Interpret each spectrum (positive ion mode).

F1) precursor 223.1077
{223.108/315 = C11H15N2O3+ precursor; 177.102/2142 = C10H13N2O+; 166.086/5898 = C9H12NO2+ (*NC(Cc1ccccc1)C(=O)O); 149.060/205 = C9H9O2+ (*C(Cc1ccccc1)C(=O)O); 131.049/210 = C9H7O+; 120.081/10000 = C8H10N+ phenylalanine immonium; 103.054/123 = C8H7+}
Best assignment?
Neutral formula C11H14N2O3 ([M+H]+); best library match Glycyl-L-phenylalanine, SMILES NCC(=O)NC(Cc1ccccc1)C(=O)O. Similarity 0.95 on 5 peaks. Retention 1.0 min.

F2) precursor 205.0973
{205.097/118 = C11H13N2O2+ precursor; 188.071/10000 = C11H10NO2+; 170.060/398 = C11H8NO+; 159.092/817 = C10H11N2+; 146.060/7119 = C9H8NO+; 144.081/1152 = C10H10N+; 143.073/107; 132.081/404 = C9H10N+; 130.065/102 = C9H8N+; 118.065/895 = C8H8N+}
What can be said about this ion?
Neutral formula C11H12N2O2 ([M+H]+); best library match Tryptophan, SMILES NC(Cc1c[nH]c2ccccc12)C(=O)O. Alternative with the same formula: O=C(O)CNCc1c[nH]c2ccccc12. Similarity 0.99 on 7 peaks. Retention 1.1 min.

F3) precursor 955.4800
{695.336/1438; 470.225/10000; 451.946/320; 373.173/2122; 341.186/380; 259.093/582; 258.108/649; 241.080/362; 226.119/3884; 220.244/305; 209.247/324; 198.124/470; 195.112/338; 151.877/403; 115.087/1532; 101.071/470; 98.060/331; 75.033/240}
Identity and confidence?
Not annotated. Retention 2.3 min.

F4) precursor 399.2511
{399.251/638 = C18H40O7P+ precursor; 381.315/179; 299.162/4346 = C12H28O6P+ (*OP(=O)(OCCOCCCC)OCCOCCCC); 243.099/410 = C8H20O6P+; 225.089/255 = C8H18O5P+; 199.073/10000 = C6H16O5P+; 143.011/1630 = C2H8O5P+; 125.000/515 = C2H6O4P+; 101.096/3271 = C6H13O+ (*CCOCCCC); 98.984/1755 = H4O4P+; 83.086/2607 = C6H11+}
Identity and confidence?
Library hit: Tri(butoxyethyl)phosphate; C18H39O7P; [M+H]+; C(COCCCC)OP(=O)(OCCOCCCC)OCCOCCCC. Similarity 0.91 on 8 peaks. Retention 5.3 min.

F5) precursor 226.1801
{226.180/4033 = C13H24NO2+ precursor; 209.154/2546 = C13H21O2+; 208.170/688 = C13H22NO+; 191.143/2842 = C13H19O+; 181.159/436 = C12H21O+; 180.175/1267 = C12H22N+; 173.133/10000 = C13H17+; 163.148/3323 = C12H19+; 161.970/787; 149.133/2632 = C11H17+; 147.117/1880 = C11H15+; 145.101/1132 = C11H13+; 135.117/745 = C10H15+; 133.101/657; 131.086/4338 = C10H11+; 125.096/580 = C8H13O+; 121.101/2360 = C9H13+; 119.085/528 = C9H11+; 117.070/1129 = C9H9+; 114.956/630; 114.092/488 = C6H12NO+; 111.081/1034 = C7H11O+; 109.101/1559 = C8H13+; 109.065/533; 107.086/5693 = C8H11+; 105.070/1017 = C8H9+; 97.101/715 = C7H13+; 97.065/1177 = C6H9O+; 95.086/8345 = C7H11+; 93.070/3960 = C7H9+; 91.054/1521 = C7H7+; 85.065/440 = C5H9O+; 83.086/1871 = C6H11+; 83.049/536 = C5H7O+; 81.070/8472 = C6H9+; 79.054/2410 = C6H7+}
Which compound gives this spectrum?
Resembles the [M+H-H2O]+ spectrum of Brassylic acid (O=C(O)CCCCCCCCCCCC(=O)O, m/z 227.1642); the precursor differs by +HN -O. That gives C13H24NO2+. Likely change: O replaced by NH (such as acid to amide). The formula is firmer than the structure. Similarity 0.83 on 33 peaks. Retention 5.7 min.

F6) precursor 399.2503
{299.163/3247 = C12H28O6P+; 199.073/10000 = C6H16O5P+; 175.188/612; 140.903/543; 125.001/640 = C2H6O4P+; 101.096/3193 = C6H13O+; 98.984/912 = H4O4P+; 91.914/844; 83.086/2324 = C6H11+}
Annotation?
Tentative: Tri(butoxyethyl)phosphate (C18H39O7P, [M+H]+), CCCCOCCOP(=O)(OCCOCCCC)OCCOCCCC, or a close isomer. Class: Organic acids and derivatives / Organic phosphoric acids and derivatives. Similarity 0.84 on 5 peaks. Retention 5.8 min.

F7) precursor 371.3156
{147.065/8193 = C6H11O4+; 129.055/10000 = C6H9O3+; 111.044/6899 = C6H7O2+; 101.060/6343 = C5H9O2+; 90.999/151; 83.049/1006 = C5H7O+}
Which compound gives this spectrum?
Neutral formula C22H42O4 ([M+H]+); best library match Di(2-ethylhexyl) adipate, SMILES CCCCC(CC)COC(=O)CCCCC(=O)OCC(CC)CCCC. A positional isomer or stereoisomer could give the same spectrum. (Fatty Acyls). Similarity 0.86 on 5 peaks. Retention 6.0 min.

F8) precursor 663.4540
{663.453/813 = C42H64O4P+ precursor; 607.392/2986 = C38H56O4P+; 595.680/171; 551.329/4788 = C34H48O4P+; 525.275/154; 495.266/10000 = C30H40O4P+; 439.204/5430 = C26H32O4P+; 383.141/4036 = C22H24O4P+; 327.078/2078; 276.113/155; 231.966/154; 186.987/138; 125.138/151}
Best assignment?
C42H63O4P, seen as [M+H]+. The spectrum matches Tris(2,4-di-tert-butylphenyl)phosphate, CC(C)(C)c1ccc(OP(=O)(Oc2ccc(C(C)(C)C)cc2C(C)(C)C)Oc2ccc(C(C)(C)C)cc2C(C)(C)C)c(C(C)(C)C)c1 (MSI level 2). Stereochemistry is not determined. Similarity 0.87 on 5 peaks. Retention 7.6 min.

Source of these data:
Organism: Bacillus amyloliquefaciens
MS platform: Q Exactive
Preparation in this study: Agar sections of colonies extracted; UHPLC C18 (Kinetex 50x2 mm) with water/acetonitrile formic acid gradient; Q Exactive positive mode DDA MS/MS.
Genotype: wild type
Medium: King's B agar
Strain: FZB42
Treatment: monoculture
Time: 24 h
Project: PCL1606-amyloliquefaciens defin
